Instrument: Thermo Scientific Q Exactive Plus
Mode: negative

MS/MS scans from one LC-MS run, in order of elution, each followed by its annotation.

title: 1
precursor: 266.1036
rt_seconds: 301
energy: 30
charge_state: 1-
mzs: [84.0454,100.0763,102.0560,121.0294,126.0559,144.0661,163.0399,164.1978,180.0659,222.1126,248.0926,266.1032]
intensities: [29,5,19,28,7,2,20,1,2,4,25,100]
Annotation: C13H16NO5-; most likely C13H17NO5 as [M-H]-. No structure assigned. Class: Carboxylic acids and derivatives. (p = 0.99).
Chance of each structure for C13H17NO5 [M-H]-: O=C(O)CCCNC(=O)CCc1ccc(O)c(O)c1 (in silico): 0.19; none of these: 0.81
Assigned peaks: 84.0454 = C4H6NO- loss of C9H10O4; 100.0763 = C5H10NO- loss of C8H6O4; 102.0560 = C4H8NO2- loss of C9H8O3; 121.0294 = C7H5O2- loss of C6H11NO3; 126.0559 = C6H8NO2- loss of C7H8O3; 144.0661 = C6H10NO3- loss of C7H6O2; 163.0399 = C9H7O3- loss of C4H9NO2; 180.0659 = C9H10NO3- loss of C4H6O2; 222.1126 = C12H16NO3- loss of CO2; 248.0926 = C13H14NO4- loss of H2O; 266.1032 = precursor

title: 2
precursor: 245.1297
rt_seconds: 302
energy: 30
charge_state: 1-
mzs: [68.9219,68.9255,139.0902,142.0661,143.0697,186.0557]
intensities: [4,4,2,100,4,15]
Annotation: Best ion formula, uncertain: C14H17N2O2-. (p = 0.83).
Assigned peaks: 142.0661 = C10H8N- loss of C4H9NO2; 186.0557 = C11H8NO2- loss of C3H9N

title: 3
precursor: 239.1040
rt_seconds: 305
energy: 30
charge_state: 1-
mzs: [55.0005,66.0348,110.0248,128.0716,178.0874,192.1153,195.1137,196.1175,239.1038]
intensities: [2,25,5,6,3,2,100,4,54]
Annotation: C11H15N2O4-; most likely C11H16N2O4 as [M-H]-. No structure assigned. Class: Carboxylic acids and derivatives. (p = 0.99).
Chance of each structure for C11H16N2O4 [M-H]-: NC(CCCCn1cccc1C(=O)O)C(=O)O (in silico): 0.17; none of these: 0.83
Assigned peaks: 66.0348 = C4H4N- loss of C7H11NO4; 110.0248 = C5H4NO2- loss of C6H11NO2; 128.0716 = C6H10NO2- loss of C5H5NO2; 195.1137 = C10H15N2O2- loss of CO2; 239.1038 = precursor

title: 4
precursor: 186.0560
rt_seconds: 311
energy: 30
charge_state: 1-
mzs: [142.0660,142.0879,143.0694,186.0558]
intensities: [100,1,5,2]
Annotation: C11H8NO2-; most likely C11H9NO2 as [M-H]-. No structure assigned. Class: Indoles and derivatives. (p = 0.98).
Chance of each structure for C11H9NO2 [M-H]-: Indoleacrylic acid, O=C(O)C=Cc1c[nH]c2ccccc12: 0.41; 1-methyl-1,4-dihydrofuro[3,4-b]indol-3-one, CC1OC(=O)c2[nH]c3ccccc3c21: 0.04; none of these: 0.55
Assigned peaks: 142.0660 = C10H8N- loss of CO2; 186.0558 = precursor

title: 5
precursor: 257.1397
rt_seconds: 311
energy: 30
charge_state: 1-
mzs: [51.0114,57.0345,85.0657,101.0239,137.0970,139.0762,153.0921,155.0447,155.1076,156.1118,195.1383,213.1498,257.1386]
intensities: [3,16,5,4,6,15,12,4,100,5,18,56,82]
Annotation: C13H21O5-; most likely C13H22O5 as [M-H]-. No structure assigned. (p = 0.98).
Assigned peaks: 57.0345 = C3H5O-; 85.0657 = C5H9O- loss of C8H12O4; 101.0239 = C4H5O3- loss of C9H16O2; 137.0970 = C9H13O- loss of C4H8O4; 139.0762 = C8H11O2- loss of C5H10O3; 153.0921 = C9H13O2- loss of C4H8O3; 155.1076 = C9H15O2- loss of C4H6O3; 195.1383 = C12H19O2- loss of CH2O3; 213.1498 = C12H21O3- loss of CO2; 257.1386 = precursor

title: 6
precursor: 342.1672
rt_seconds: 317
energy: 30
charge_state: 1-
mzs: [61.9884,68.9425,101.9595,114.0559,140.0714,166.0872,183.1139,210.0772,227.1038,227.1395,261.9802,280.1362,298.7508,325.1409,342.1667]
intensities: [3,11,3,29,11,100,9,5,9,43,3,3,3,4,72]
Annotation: Best ion formula, uncertain: C15H24N3O6-. (p = 0.79).
Chance of each structure for C15H25N3O6 [M-H]-: Asp-Leu-Pro, CC(C)CC(NC(=O)C(N)CC(=O)O)C(=O)N1CCCC1C(=O)O: 0.24; Asp-Ile-Pro, CCC(C)C(NC(=O)C(N)CC(=O)O)C(=O)N1CCCC1C(=O)O: 0.16; Leu-Asp-Pro, CC(C)CC(N)C(=O)NC(CC(=O)O)C(=O)N1CCCC1C(=O)O: 0.03; Val-Glu-Pro, CC(C)C(N)C(=O)NC(CCC(=O)O)C(=O)N1CCCC1C(=O)O: 0.03; none of these: 0.54
Assigned peaks: 114.0559 = C5H8NO2-; 140.0714 = C7H10NO2-; 166.0872 = C9H12NO2- loss of C6H12N2O4; 183.1139 = C9H15N2O2- loss of C6H9NO4; 210.0772 = C10H12NO4- loss of C5H12N2O2; 227.1038 = C10H15N2O4- loss of C5H9NO2; 227.1395 = C11H19N2O3- loss of C4H5NO3; 325.1409 = C15H21N2O6- loss of NH3; 342.1667 = precursor

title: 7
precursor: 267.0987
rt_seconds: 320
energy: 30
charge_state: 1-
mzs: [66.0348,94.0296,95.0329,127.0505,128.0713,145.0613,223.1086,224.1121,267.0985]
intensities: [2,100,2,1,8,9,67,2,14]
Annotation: C12H15N2O5-; most likely C12H16N2O5 as [M-H]-. No structure assigned. Class: Carboxylic acids and derivatives. (p = 0.97).
Chance of each structure for C12H16N2O5 [M-H]-: NC(CCCCn1cc(C(=O)O)ccc1=O)C(=O)O: 0.18; NC(CCCCn1c(C=O)ccc1C(=O)O)C(=O)O (in silico): 0.15; none of these: 0.67
Assigned peaks: 94.0296 = C5H4NO- loss of C7H11NO4; 128.0713 = C6H10NO2- loss of C6H5NO3; 145.0613 = C5H9N2O3- loss of C7H6O2; 223.1086 = C11H15N2O3- loss of CO2; 267.0985 = precursor

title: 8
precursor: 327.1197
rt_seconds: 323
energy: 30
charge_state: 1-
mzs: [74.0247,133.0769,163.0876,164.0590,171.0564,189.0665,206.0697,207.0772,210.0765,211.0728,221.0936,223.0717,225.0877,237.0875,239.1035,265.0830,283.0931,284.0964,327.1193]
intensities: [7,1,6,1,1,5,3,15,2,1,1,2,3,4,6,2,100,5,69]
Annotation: The ion is C14H19N2O7-. Class: Carboxylic acids and derivatives. (p = 1.00).
Assigned peaks: 74.0247 = C2H4NO2-; 163.0876 = C9H11N2O- loss of C5H8O6; 189.0665 = C10H9N2O2- loss of C4H10O5; 207.0772 = C10H11N2O3- loss of C4H8O4; 239.1035 = C11H15N2O4- loss of C3H4O3; 283.0931 = C12H15N2O6- loss of C2H4O; 327.1193 = precursor

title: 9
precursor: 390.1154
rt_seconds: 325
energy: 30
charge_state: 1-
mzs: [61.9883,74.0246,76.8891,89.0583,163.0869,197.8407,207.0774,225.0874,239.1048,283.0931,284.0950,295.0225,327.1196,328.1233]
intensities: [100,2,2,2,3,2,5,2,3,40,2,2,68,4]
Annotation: Formula only (level 4): ion C14H20N3O10-; adduct uncertain.
Assigned peaks: 207.0774 = C10H11N2O3- loss of C4H9NO7; 283.0931 = C12H15N2O6- loss of C2H5NO4

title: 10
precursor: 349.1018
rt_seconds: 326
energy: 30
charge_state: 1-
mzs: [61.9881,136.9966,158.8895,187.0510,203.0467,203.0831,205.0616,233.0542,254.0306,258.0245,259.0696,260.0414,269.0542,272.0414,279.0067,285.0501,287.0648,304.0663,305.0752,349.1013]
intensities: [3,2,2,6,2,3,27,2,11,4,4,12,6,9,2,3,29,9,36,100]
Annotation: C14H18N2NaO7-; most likely C14H20N2O7 as [M+Na-2H]-. No structure assigned. Another ion of the same compound would help confirm this. (p = 0.92).
Assigned peaks: 136.9966 = C3H2N2NaO3-; 187.0510 = C10H7N2O2- loss of C4H11NaO5; 203.0831 = C11H11N2O2- loss of C3H7NaO5; 205.0616 = C10H9N2O3- loss of C4H9NaO4; 233.0542 = C9H10N2NaO4- loss of C5H8O3; 254.0306 = C10H8NO7- loss of C4H10NNa; 259.0696 = C11H12N2NaO4- loss of C3H6O3; 260.0414 = C10H9N2NaO5-•; 287.0648 = C12H12N2NaO5- loss of C2H6O2; 305.0752 = C12H14N2NaO6- loss of C2H4O; 349.1013 = precursor

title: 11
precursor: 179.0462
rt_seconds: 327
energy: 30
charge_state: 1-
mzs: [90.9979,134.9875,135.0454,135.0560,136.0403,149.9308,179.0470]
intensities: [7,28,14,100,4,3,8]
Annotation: C8H7N2O3-; most likely C8H8N2O3 as [M-H]-. No structure assigned. (p = 0.97).
Assigned peaks: 135.0560 = C7H7N2O- loss of CO2; 179.0470 = precursor

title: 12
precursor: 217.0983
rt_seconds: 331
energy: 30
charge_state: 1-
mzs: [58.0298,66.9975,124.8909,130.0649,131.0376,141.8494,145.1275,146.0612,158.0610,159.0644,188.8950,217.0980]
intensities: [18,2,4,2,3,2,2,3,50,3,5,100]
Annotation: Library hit: N-Acetylserotonin; C12H14N2O2; [M-H]-; CC(=O)NCCc1c[nH]c2ccc(O)cc12. (Organoheterocyclic compounds > Indoles and derivatives).
Assigned peaks: 58.0298 = C2H4NO- loss of C10H9NO; 146.0612 = C9H8NO- loss of C3H5NO; 158.0610 = C10H8NO- loss of C2H5NO; 217.0980 = precursor
